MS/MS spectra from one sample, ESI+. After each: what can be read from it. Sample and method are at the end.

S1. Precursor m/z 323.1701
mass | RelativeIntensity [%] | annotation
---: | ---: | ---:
85.0287 | 5 | C4H5O2+
87.0443 | 32 | C4H7O2+
89.0599 | 40 | C4H9O2+
103.0392 | 100 | C4H7O3+
103.0754 | 4 | C5H11O2+
107.0704 | 2 | 
121.0862 | 4 | C5H13O3+
124.0758 | 2 | 
131.0705 | 9 | C6H11O3+
133.0861 | 25 | 
147.0655 | 11 | C6H11O4+
164.0712 | 4 | 
175.0966 | 3 | 
189.0905 | 2 | 
191.0911 | 3 | 
231.0998 | 2 | 
259.0997 | 2 | 
273.1235 | 4 | 
277.1131 | 3 | 
287.1330 | 2 | 
305.1114 | 8 | 
305.1486 | 6 | 
Which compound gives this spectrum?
Ion formula C14H27O8+; adduct and structure open. RT = 203 s.
Structure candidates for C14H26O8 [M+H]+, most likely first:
  1,4,7,10,13,16,19-heptaoxacyclohenicosan-2-one, O=C1COCCOCCOCCOCCOCCOCCO1 (0.43)
  other (0.57)

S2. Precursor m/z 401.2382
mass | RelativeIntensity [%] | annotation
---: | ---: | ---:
87.0443 | 10 | C4H7O2+
89.0599 | 100 | C4H9O2+
99.0443 | 2 | 
101.0599 | 17 | C5H9O2+
103.0393 | 2 | 
107.0706 | 4 | 
119.0706 | 3 | 
133.0862 | 67 | 
145.0862 | 10 | C7H13O3+
151.0967 | 3 | 
163.0965 | 3 | 
177.1125 | 12 | 
178.0500 | 3 | 
195.1231 | 5 | C8H19O5+
239.1491 | 3 | 
401.2360 | 4 | C17H37O10+ precursor
Best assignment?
Ion formula C17H37O10+; adduct and structure open. RT = 201 s

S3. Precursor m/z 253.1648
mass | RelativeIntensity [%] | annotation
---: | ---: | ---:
87.0444 | 4 | 
89.0599 | 79 | C4H9O2+
103.0392 | 9 | C4H7O3+
103.0756 | 100 | C5H11O2+
107.0706 | 2 | 
133.0862 | 35 | 
147.1018 | 15 | C7H15O3+
177.1125 | 4 | 
253.1615 | 10 | 
Annotation?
Ion formula C11H25O6+; adduct and structure open. Likely class: Organooxygen compounds. RT = 193 s

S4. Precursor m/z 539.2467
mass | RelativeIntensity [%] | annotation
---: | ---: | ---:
87.0443 | 7 | C4H7O2+
89.0599 | 73 | C4H9O2+
98.9843 | 8 | H4O4P+
125.0000 | 100 | C2H6O4P+
131.0706 | 2 | 
133.0861 | 39 | 
169.0263 | 34 | C4H10O5P+
177.1124 | 8 | 
213.0525 | 9 | C6H14O6P+
257.0787 | 8 | C8H18O7P+
301.1051 | 6 | C10H22O8P+
345.1317 | 3 | 
539.2472 | 24 | C20H44O14P+ precursor
Which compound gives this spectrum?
Likely formula C20H43O14P ([M+H]+, ion C20H44O14P+). Likely class: Organic phosphoric acids and derivatives. RT = 201 s.
Structure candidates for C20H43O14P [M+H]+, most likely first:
  O=P(O)(O)OCCOCCOCCOCCOCCOCCOCCOCCOCCOCCO (in silico) (0.09)
  O=P(O)(OCCOCCOCCOCCOCCO)OCCOCCOCCOCCOCCO (in silico) (0.08)
  other (0.83)

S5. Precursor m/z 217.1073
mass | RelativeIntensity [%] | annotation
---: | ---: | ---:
79.0545 | 11 | C6H7+
93.0700 | 3 | 
95.0856 | 3 | 
97.0649 | 47 | C6H9O+
111.0806 | 9 | C7H11O+
115.0755 | 8 | C6H11O2+
123.0805 | 3 | 
125.0598 | 10 | C7H9O2+
139.0755 | 5 | C8H11O2+
143.0705 | 100 | C7H11O3+
144.0809 | 6 | 
153.0912 | 3 | 
157.0862 | 2 | 
161.0811 | 25 | C7H13O4+
198.9503 | 3 | 
199.0969 | 6 | C10H15O4+
217.1079 | 39 | C10H17O5+ precursor
What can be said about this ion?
Ion formula probably C10H17O5+. RT = 204 s

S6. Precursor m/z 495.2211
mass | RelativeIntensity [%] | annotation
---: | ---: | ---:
87.0443 | 6 | C4H7O2+
89.0600 | 73 | C4H9O2+
98.9844 | 7 | H4O4P+
125.0001 | 100 | C2H6O4P+
133.0862 | 39 | 
169.0264 | 35 | C4H10O5P+
177.1126 | 8 | 
213.0528 | 8 | C6H14O6P+
257.0791 | 8 | C8H18O7P+
275.0897 | 2 | 
301.1055 | 6 | C10H22O8P+
345.1314 | 3 | 
495.2217 | 30 | C18H40O13P+ precursor
What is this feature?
Likely formula C18H39O13P ([M+H]+, ion C18H40O13P+). Likely class: Organic phosphoric acids and derivatives. RT = 183 s.
Structure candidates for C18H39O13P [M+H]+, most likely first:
  O=P(O)(O)OCCOCCOCCOCCOCCOCCOCCOCCOCCO (in silico) (0.19)
  tris[2-[2-(2-hydroxyethoxy)ethoxy]ethyl] phosphate, O=P(OCCOCCOCCO)(OCCOCCOCCO)OCCOCCOCCO (0.05)
  other (0.76)

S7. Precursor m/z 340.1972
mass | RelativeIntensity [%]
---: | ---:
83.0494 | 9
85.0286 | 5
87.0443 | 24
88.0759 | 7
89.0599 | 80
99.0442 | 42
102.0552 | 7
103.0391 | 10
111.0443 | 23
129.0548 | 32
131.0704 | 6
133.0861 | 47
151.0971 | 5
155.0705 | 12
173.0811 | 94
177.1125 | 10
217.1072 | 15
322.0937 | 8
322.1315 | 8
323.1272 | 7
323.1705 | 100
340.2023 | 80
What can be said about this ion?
Not annotated. RT = 160 s

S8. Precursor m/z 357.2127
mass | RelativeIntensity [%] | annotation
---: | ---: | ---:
75.0445 | 3 | 
83.0495 | 3 | 
87.0444 | 10 | C4H7O2+
89.0600 | 100 | C4H9O2+
99.0444 | 3 | 
101.0600 | 18 | C5H9O2+
102.0552 | 23 | 
103.0392 | 9 | C4H7O3+
104.0426 | 3 | 
107.0706 | 5 | C4H11O3+
119.0707 | 6 | C5H11O3+
133.0863 | 66 | 
145.0862 | 8 | C7H13O3+
146.0449 | 3 | 
151.0967 | 3 | 
163.0970 | 5 | C7H15O4+
177.1127 | 11 | 
207.1248 | 3 | 
266.1317 | 4 | 
275.0954 | 3 | 
294.1923 | 3 | 
340.1976 | 13 | 
Best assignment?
Likely formula C15H32O9 ([M+H]+, ion C15H33O9+). Likely class: Glycerolipids. RT = 185 s.
Structure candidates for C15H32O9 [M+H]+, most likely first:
  1,3-bis[2-[2-(2-hydroxyethoxy)ethoxy]ethoxy]propan-2-ol, OCCOCCOCCOCC(O)COCCOCCOCCO (0.10)
  OCCOCCOCCOCCOCC(O)COCCOCCO (in silico) (0.07)
  other (0.83)

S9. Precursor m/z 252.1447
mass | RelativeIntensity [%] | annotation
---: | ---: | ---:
87.0443 | 41 | C4H7O2+
89.0599 | 43 | C4H9O2+
103.0392 | 100 | C4H7O3+
103.0755 | 9 | C5H11O2+
121.0862 | 40 | C5H13O3+
131.0706 | 40 | C6H11O3+
133.0862 | 50 | 
147.0655 | 15 | C6H11O4+
207.1232 | 55 | C9H19O5+
234.0767 | 3 | 
234.1131 | 4 | 
235.1182 | 76 | C10H19O6+
Identity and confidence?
Likely formula C10H18O6 ([M+NH4]+, ion C10H22NO6+). RT = 186 s.
Structure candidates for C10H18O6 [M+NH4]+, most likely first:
  O=C1COCCOCCOCCOCCO1 (in silico) (0.17)
  OCCOC=COC=COCCOCCO (0.08)
  other (0.75)

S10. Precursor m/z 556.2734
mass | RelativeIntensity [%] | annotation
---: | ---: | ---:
87.0442 | 9 | C4H7O2+
89.0599 | 80 | C4H9O2+
98.9842 | 7 | H4O4P+
107.0705 | 2 | 
125.0000 | 100 | C2H6O4P+
131.0705 | 3 | 
133.0861 | 44 | 
169.0262 | 40 | C4H10O5P+
177.1123 | 11 | 
213.0525 | 9 | C6H14O6P+
257.0787 | 9 | C8H18O7P+
275.0895 | 2 | 
301.1049 | 8 | C10H22O8P+
345.1315 | 5 | 
389.1579 | 2 | 
539.2470 | 82 | C20H44O14P+
Identity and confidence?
Likely formula C20H43O14P ([M+NH4]+, ion C20H47NO14P+). Likely class: Organic phosphoric acids and derivatives. RT = 205 s.
Structure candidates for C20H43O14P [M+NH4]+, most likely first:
  O=P(O)(O)OCCOCCOCCOCCOCCOCCOCCOCCOCCOCCO (in silico) (0.14)
  O=P(O)(OCCOCCOCCOCCOCCO)OCCOCCOCCOCCOCCO (in silico) (0.05)
  other (0.81)

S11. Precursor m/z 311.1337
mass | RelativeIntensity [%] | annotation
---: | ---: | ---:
87.0443 | 25 | C4H7O2+
89.0599 | 37 | C4H9O2+
103.0392 | 100 | C4H7O3+
103.0754 | 4 | 
107.0705 | 6 | C4H11O3+
119.0706 | 3 | 
131.0708 | 2 | 
133.0499 | 4 | C5H9O4+
133.0862 | 17 | 
147.0655 | 7 | C6H11O4+
161.0449 | 36 | C6H9O5+
163.0968 | 8 | C7H15O4+
165.0764 | 2 | 
177.1131 | 3 | 
191.0916 | 10 | C8H15O5+
205.0707 | 8 | C8H13O6+
247.0951 | 3 | 
265.1196 | 4 | 
275.1007 | 3 | 
283.1955 | 4 | 
293.1125 | 6 | 
293.1496 | 4 | 
What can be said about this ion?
Likely formula C12H22O9 ([M+H]+, ion C12H23O9+). Likely class: Carboxylic acids and derivatives. RT = 174 s

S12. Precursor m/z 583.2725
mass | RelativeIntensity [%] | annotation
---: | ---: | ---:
87.0443 | 8 | C4H7O2+
89.0599 | 70 | C4H9O2+
98.9843 | 8 | H4O4P+
125.0001 | 100 | C2H6O4P+
133.0861 | 33 | 
169.0263 | 33 | C4H10O5P+
177.1125 | 7 | 
213.0522 | 7 | C6H14O6P+
257.0789 | 8 | C8H18O7P+
301.1050 | 6 | C10H22O8P+
345.1312 | 3 | 
583.2739 | 16 | C22H48O15P+ precursor
Which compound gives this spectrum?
Likely formula C22H47O15P ([M+H]+, ion C22H48O15P+). Likely class: Organic phosphoric acids and derivatives. RT = 214 s.
Structure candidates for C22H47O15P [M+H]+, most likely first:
  O=P(O)(O)OCCOCCOCCOCCOCCOCCOCCOCCOCCOCCOCCO (in silico) (0.20)
  other (0.80)

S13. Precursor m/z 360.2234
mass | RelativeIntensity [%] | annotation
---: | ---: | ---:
87.0443 | 100 | C4H7O2+
89.0599 | 9 | C4H9O2+
95.0493 | 2 | 
113.0599 | 7 | C6H9O2+
117.0912 | 3 | 
131.0705 | 25 | C6H11O3+
133.0862 | 4 | 
175.0969 | 5 | C8H15O4+
219.1232 | 11 | 
307.1757 | 5 | C14H27O7+
What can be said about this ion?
Ion formula C14H34NO9+; adduct and structure open. Another ion of the same compound would help confirm this. RT = 180 s

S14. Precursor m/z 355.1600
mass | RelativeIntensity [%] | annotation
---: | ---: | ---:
87.0443 | 28 | C4H7O2+
89.0599 | 41 | C4H9O2+
103.0391 | 100 | C4H7O3+
103.0754 | 6 | C5H11O2+
107.0704 | 3 | 
121.0861 | 3 | 
131.0704 | 5 | C6H11O3+
133.0497 | 6 | C5H9O4+
133.0861 | 25 | 
147.0654 | 9 | C6H11O4+
161.0448 | 41 | C6H9O5+
163.0968 | 9 | C7H15O4+
177.1125 | 2 | 
191.0917 | 9 | C8H15O5+
205.0710 | 9 | C8H13O6+
235.1180 | 3 | 
327.2213 | 2 | 
Which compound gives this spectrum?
Likely formula C14H26O10 ([M+H]+, ion C14H27O10+). Likely class: Carboxylic acids and derivatives. RT = 198 s

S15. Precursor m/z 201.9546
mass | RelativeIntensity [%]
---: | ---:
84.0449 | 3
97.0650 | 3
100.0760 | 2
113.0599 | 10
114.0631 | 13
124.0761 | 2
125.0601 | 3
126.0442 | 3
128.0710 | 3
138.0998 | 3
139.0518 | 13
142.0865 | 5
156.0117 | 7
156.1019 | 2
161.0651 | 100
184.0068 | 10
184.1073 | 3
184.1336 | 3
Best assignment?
Not annotated. RT = 169 s

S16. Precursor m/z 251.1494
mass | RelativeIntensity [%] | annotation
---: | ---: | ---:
84.0447 | 7 | 
87.0443 | 100 | C4H7O2+
89.0599 | 100 | C4H9O2+
99.0443 | 6 | C5H7O2+
101.0599 | 25 | C5H9O2+
102.0552 | 7 | 
103.0394 | 3 | 
103.0756 | 19 | C5H11O2+
107.0705 | 3 | 
128.0708 | 5 | 
131.0705 | 37 | C6H11O3+
133.0862 | 34 | 
145.0862 | 60 | C7H13O3+
150.0778 | 32 | 
172.0981 | 3 | 
175.0969 | 11 | C8H15O4+
177.1131 | 5 | 
215.0836 | 8 | 
215.1185 | 21 | 
233.0926 | 22 | 
233.1289 | 15 | 
234.1342 | 4 | 
Which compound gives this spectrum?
Likely formula C11H22O6 ([M+H]+, ion C11H23O6+). RT = 180 s

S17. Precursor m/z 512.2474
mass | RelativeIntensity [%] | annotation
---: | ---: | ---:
87.0443 | 7 | C4H7O2+
89.0599 | 83 | C4H9O2+
98.9843 | 6 | H4O4P+
125.0001 | 91 | C2H6O4P+
131.0704 | 2 | 
133.0861 | 49 | 
169.0264 | 37 | C4H10O5P+
177.1125 | 11 | 
213.0526 | 10 | C6H14O6P+
231.0632 | 2 | 
257.0790 | 10 | C8H18O7P+
275.0898 | 3 | 
301.1054 | 8 | 
319.1158 | 2 | 
345.1315 | 4 | 
389.1588 | 2 | 
495.2210 | 100 | C18H40O13P+
What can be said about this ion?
Likely formula C18H39O13P ([M+NH4]+, ion C18H43NO13P+). Likely class: Organic phosphoric acids and derivatives. RT = 190 s.
Structure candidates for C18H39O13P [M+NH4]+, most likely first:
  O=P(O)(O)OCCOCCOCCOCCOCCOCCOCCOCCOCCO (in silico) (0.22)
  other (0.78)

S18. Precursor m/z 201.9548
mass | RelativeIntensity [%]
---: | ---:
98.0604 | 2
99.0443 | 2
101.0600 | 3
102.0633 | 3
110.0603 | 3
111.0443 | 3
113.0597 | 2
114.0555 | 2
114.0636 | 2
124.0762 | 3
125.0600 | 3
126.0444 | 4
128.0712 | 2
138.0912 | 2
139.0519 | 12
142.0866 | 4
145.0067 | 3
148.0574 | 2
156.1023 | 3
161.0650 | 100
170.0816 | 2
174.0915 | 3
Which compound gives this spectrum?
Not annotated. RT = 176 s

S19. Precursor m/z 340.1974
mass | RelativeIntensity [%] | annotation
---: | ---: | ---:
87.0443 | 5 | C4H7O2+
89.0600 | 23 | C4H9O2+
102.0552 | 100 | C4H8NO2+
133.0862 | 13 | 
146.0814 | 2 | 
322.1317 | 3 | 
340.2000 | 22 | C14H30NO8+ precursor
Best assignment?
Likely formula C14H29NO8 ([M+H]+, ion C14H30NO8+). Likely class: Carboxylic acids and derivatives. RT = 188 s.
Structure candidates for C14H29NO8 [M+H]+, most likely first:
  NC(=O)COCCOCCOCCOCCOCCOCCO (0.30)
  CNC(=O)OCCOCCOCCOCCOCCOCCO (0.18)
  NCC(=O)OCCOCCOCCOCCOCCOCCO (0.17)
  other (0.35)

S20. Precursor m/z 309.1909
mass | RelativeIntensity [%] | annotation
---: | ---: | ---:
87.0443 | 10 | C4H7O2+
89.0599 | 100 | C4H9O2+
107.0705 | 3 | 
133.0861 | 42 | 
177.1129 | 3 | 
291.0969 | 2 | 
291.1341 | 5 | 
Annotation?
Likely formula C14H28O7 ([M+H]+, ion C14H29O7+). RT = 196 s.
Structure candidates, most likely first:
  21-Crown-7, C1COCCOCCOCCOCCOCCOCCO1 as [M+H]+ (0.41)
  heptaethylene glycol, OCCOCCOCCOCCOCCOCCOCCO as [M+H-H2O]+ (0.40)
  other (0.19)

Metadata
Source given for the study: environmental samples
Acquired on: Q Exactive
Material: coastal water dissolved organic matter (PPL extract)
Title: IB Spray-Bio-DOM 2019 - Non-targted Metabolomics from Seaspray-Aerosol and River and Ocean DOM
